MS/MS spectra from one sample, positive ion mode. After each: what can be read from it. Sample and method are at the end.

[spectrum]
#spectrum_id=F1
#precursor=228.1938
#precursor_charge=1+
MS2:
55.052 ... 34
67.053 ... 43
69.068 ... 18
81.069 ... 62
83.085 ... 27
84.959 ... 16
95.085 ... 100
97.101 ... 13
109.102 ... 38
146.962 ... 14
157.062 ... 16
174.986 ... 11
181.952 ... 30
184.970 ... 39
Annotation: Composition C13H26NO2+; not identified further. Estimated probability 0.99. Eluted at 7.3 min.
Annotated peaks: 81.069: C6H9+ (C7H17NO2 lost); 83.085: C6H11+ (C7H15NO2 lost); 95.085: C7H11+ (C6H15NO2 lost); 97.101: C7H13+ (C6H13NO2 lost); 109.102: C8H13+ (C5H13NO2 lost)

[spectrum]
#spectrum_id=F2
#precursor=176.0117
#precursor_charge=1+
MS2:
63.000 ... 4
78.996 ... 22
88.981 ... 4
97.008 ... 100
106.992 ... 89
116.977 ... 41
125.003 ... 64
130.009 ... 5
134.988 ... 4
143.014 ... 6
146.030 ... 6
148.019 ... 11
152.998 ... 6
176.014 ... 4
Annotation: C4H6N3O3S+ fits the precursor and fragments; [M+H]+ of C4H5N3O3S. Structure not assigned. Eluted at 1.0 min.
Annotated peaks: 116.977: C2HN2O2S+ (C2H5NO lost); 176.014: precursor

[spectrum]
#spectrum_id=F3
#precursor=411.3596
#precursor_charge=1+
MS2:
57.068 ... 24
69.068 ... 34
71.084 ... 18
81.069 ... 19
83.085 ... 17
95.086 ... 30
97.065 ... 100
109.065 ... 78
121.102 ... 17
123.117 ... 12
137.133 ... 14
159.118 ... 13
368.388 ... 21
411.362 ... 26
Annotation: Likely formula C29H46O ([M+H]+, ion C29H47O+). Likely class: Steroids and steroid derivatives. Estimated probability 0.91. Eluted at 11.5 min.
Chance of each structure for C29H46O [M+H]+: Stigmasta-4,22-dien-3-one, CCC(C=CC(C)C1CCC2C3CCC4=CC(=O)CCC4(C)C3CCC12C)C(C)C: 21%; C=C(CCC(C)C1CCC2C3CCC4=CC(=O)CCC4(C)C3CCC12C)C(C)CC: 3%; something else: 76%
Annotated peaks: 71.084: C5H11+; 81.069: C6H9+; 83.085: C6H11+; 95.086: C7H11+; 97.065: C6H9O+; 109.065: C7H9O+; 121.102: C9H13+; 123.117: C9H15+; 137.133: C10H17+; 159.118: C12H15+; 411.362: precursor

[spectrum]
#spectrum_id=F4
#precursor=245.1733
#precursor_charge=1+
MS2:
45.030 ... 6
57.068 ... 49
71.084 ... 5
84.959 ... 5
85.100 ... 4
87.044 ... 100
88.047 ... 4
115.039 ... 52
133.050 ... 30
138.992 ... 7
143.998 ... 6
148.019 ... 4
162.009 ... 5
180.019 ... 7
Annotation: Likely formula C13H24O4 ([M+H]+, ion C13H25O4+). Estimated probability 0.92. Eluted at 8.7 min.
Annotated peaks: 87.044: C4H7O2+ (C9H18O2 lost); 115.039: C5H7O3+ (C8H18O lost); 133.050: C5H9O4+ (C8H16 lost)

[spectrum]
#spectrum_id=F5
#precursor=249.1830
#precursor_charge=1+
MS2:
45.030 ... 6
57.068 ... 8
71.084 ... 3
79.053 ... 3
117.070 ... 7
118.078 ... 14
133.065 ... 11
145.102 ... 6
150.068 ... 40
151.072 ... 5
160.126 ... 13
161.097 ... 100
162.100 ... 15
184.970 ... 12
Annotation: Likely formula C16H24O2 ([M+H]+, ion C16H25O2+). Estimated probability 0.94. Eluted at 8.6 min.
Annotated peaks: 117.070: C9H9+ (C7H16O2 lost); 133.065: C9H9O+ (C7H16O lost); 145.102: C11H13+ (C5H12O2 lost); 161.097: C11H13O+ (C5H12O lost)

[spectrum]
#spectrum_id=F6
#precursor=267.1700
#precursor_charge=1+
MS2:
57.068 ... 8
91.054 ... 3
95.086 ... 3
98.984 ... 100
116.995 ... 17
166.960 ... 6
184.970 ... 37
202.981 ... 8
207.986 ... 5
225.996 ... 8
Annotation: Likely formula C12H27O4P ([M+H]+, ion C12H28O4P+). Estimated probability 0.98. Eluted at 8.6 min.
Annotated peaks: 98.984: H4O4P+ (C12H24 lost)

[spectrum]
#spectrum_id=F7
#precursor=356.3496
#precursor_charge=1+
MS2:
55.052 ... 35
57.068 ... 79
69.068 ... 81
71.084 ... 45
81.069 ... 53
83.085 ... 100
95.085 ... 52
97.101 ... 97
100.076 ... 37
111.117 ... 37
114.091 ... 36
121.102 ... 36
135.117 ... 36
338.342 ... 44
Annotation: Likely formula C22H45NO2 ([M+H]+, ion C22H46NO2+). Likely class: Fatty Acyls. Estimated probability 0.91. Eluted at 9.7 min.
Annotated peaks: 81.069: C6H9+; 83.085: C6H11+; 95.085: C7H11+; 97.101: C7H13+; 100.076: C5H10NO+; 111.117: C8H15+; 114.091: C6H12NO+; 121.102: C9H13+; 135.117: C10H15+; 338.342: C22H44NO+ (H2O lost)

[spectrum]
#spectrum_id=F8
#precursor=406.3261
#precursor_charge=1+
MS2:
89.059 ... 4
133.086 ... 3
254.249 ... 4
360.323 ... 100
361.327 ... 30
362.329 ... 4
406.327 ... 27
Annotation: Composition C23H45NNaO3+; not identified further. Another ion of the same compound would help confirm this. Estimated probability 0.95. Eluted at 10.3 min.
Annotated peaks: 360.323: C22H43NNaO+ (CH2O2 lost); 406.327: precursor

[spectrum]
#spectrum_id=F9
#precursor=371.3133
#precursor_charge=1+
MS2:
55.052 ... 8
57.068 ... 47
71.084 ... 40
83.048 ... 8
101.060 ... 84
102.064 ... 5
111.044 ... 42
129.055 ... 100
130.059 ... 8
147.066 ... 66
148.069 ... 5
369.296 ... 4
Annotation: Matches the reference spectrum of Di(2-ethylhexyl) adipate. Formula C22H42O4, ion [M+H]+, structure CCCCC(CC)COC(=O)CCCCC(=O)OCC(CC)CCCC. Compound class: Lipids and lipid-like molecules > Fatty Acyls. Eluted at 10.7 min.
Annotated peaks: 83.048: C5H7O+; 101.060: C5H9O2+; 111.044: C6H7O2+; 129.055: C6H9O3+; 147.066: C6H11O4+

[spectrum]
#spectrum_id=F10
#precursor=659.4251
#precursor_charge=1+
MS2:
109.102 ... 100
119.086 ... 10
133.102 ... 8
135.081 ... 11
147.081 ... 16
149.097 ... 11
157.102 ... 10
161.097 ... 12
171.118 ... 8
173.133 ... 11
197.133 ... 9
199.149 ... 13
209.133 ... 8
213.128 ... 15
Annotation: Level 2: Fucoxanthin | C42H58O6 | [M+H]+ | C(=CC(C)=CC=CC=C(C)C=CC=C(C)C(=O)CC12OC1(C)CC(O)CC2(C)C)C=C(C)C=C=C1C(C)(C)CC(OC(C)=O)CC1(C)O. Eluted at 9.9 min.
Annotated peaks: 109.102: C8H13+; 119.086: C9H11+; 133.102: C10H13+; 135.081: C9H11O+; 147.081: C10H11O+; 149.097: C10H13O+; 157.102: C12H13+; 161.097: C11H13O+; 171.118: C13H15+; 173.133: C13H17+; 197.133: C15H17+; 199.149: C15H19+; 209.133: C16H17+; 213.128: C15H17O+

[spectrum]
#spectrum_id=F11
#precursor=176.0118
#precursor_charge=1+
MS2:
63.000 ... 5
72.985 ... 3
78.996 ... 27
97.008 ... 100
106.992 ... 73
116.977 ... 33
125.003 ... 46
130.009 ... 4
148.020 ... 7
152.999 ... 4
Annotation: Best formula C4H5N3O3S as [M+H]+; not identified further. Eluted at 4.1 min.

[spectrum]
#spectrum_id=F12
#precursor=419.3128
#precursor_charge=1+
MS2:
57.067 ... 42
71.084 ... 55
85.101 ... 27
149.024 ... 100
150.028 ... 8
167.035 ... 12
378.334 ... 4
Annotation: [M+H]+ of Diisononyl phthalate (C26H42O4); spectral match. c1ccc(C(=O)OCCCCCCC(C)C)c(C(=O)OCCCCCCC(C)C)c1 Stereochemistry is not determined. Compound class: Benzene and substituted derivatives. Eluted at 11.0 min.
Annotated peaks: 85.101: C6H13+; 149.024: C8H5O3+

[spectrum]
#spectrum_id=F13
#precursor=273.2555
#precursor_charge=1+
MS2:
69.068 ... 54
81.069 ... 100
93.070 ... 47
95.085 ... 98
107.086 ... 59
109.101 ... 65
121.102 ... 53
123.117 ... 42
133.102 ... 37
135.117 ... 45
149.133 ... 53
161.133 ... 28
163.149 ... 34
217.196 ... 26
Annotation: Composition C20H33+; not identified further. Estimated probability 1.00. Eluted at 9.6 min.
Annotated peaks: 81.069: C6H9+ (C14H24 lost); 93.070: C7H9+ (C13H24 lost); 95.085: C7H11+ (C13H22 lost); 107.086: C8H11+ (C12H22 lost); 109.101: C8H13+ (C12H20 lost); 121.102: C9H13+ (C11H20 lost); 123.117: C9H15+ (C11H18 lost); 133.102: C10H13+ (C10H20 lost); 135.117: C10H15+ (C10H18 lost); 149.133: C11H17+ (C9H16 lost); 161.133: C12H17+ (C8H16 lost); 163.149: C12H19+ (C8H14 lost); 217.196: C16H25+ (C4H8 lost)

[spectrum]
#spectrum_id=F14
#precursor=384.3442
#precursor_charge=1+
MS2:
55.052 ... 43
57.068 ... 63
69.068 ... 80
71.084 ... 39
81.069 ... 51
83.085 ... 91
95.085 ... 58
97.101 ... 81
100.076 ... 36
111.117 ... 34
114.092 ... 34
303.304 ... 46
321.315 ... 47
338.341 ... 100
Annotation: Likely formula C23H45NO3 ([M+H]+, ion C23H46NO3+). Estimated probability 0.98. Eluted at 10.2 min.
Annotated peaks: 81.069: C6H9+; 83.085: C6H11+; 95.085: C7H11+; 97.101: C7H13+; 100.076: C5H10NO+; 111.117: C8H15+; 114.092: C6H12NO+; 303.304: C22H39+ (CH7NO3 lost); 321.315: C22H41O+ (CH5NO2 lost); 338.341: C22H44NO+ (CH2O2 lost)

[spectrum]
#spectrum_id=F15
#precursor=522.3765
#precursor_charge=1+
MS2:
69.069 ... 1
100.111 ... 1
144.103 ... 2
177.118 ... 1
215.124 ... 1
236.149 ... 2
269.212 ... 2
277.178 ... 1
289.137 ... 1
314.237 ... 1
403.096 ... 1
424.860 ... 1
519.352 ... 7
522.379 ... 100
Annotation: [M+H]+ of LDGTS 20:4, C30H51NO6 (rule-based lipid annotation). Eluted at 8.3 min.
Annotated peaks: 69.069: C5H9+; 100.111: C6H14N+; 144.103: C7H14NO2+; 236.149: C10H22NO5+; 269.212: C16H29O3+; 277.178: C17H25O3+; 522.379: precursor

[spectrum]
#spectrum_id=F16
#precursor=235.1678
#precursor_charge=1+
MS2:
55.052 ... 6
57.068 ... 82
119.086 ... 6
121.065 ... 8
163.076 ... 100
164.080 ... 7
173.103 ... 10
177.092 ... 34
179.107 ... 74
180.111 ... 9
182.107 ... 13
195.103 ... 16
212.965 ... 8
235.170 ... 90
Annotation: Likely formula C15H22O2 ([M+H]+, ion C15H23O2+). Estimated probability 0.94. Eluted at 8.8 min.
Chance of each structure for C15H22O2 [M+H]+: 3,5-Ditert-butyl-4-hydroxybenzaldehyde, CC(C)(C)c1cc(C=O)cc(C(C)(C)C)c1O: 14%; 3,5-Di-tert-butylsalicylaldehyde, CC(C)(C)c1cc(C=O)c(O)c(C(C)(C)C)c1: 11%; 3,5-Di-tert-butylbenzoic acid, CC(C)(C)c1cc(C(=O)O)cc(C(C)(C)C)c1: 8%; something else: 67%
Annotated peaks: 119.086: C9H11+ (C6H12O2 lost); 121.065: C8H9O+ (C7H14O lost); 163.076: C10H11O2+ (C5H12 lost); 177.092: C11H13O2+ (C4H10 lost); 179.107: C11H15O2+ (C4H8 lost); 235.170: precursor

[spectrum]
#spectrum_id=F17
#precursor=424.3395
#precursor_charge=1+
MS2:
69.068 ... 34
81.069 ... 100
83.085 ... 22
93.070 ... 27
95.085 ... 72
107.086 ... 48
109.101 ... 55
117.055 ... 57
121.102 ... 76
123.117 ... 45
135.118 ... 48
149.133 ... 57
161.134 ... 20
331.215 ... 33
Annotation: Likely formula C25H42O4 ([M+NH4]+, ion C25H46NO4+). Likely class: Prenol lipids. Estimated probability 0.95. Eluted at 10.1 min.
Annotated peaks: 81.069: C6H9+; 83.085: C6H11+; 93.070: C7H9+; 95.085: C7H11+; 107.086: C8H11+; 109.101: C8H13+; 117.055: C5H9O3+; 121.102: C9H13+; 123.117: C9H15+; 135.118: C10H15+; 149.133: C11H17+; 161.134: C12H17+

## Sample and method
Species: Taonia atomaria
Mass spectrometer: LCMS-qTOF
Preparation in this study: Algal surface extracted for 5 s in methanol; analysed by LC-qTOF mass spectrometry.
Extract: methanol, 5 s surface dip
Material: algal surface extract
Data set: Taonia atomaria EMPREINTES project
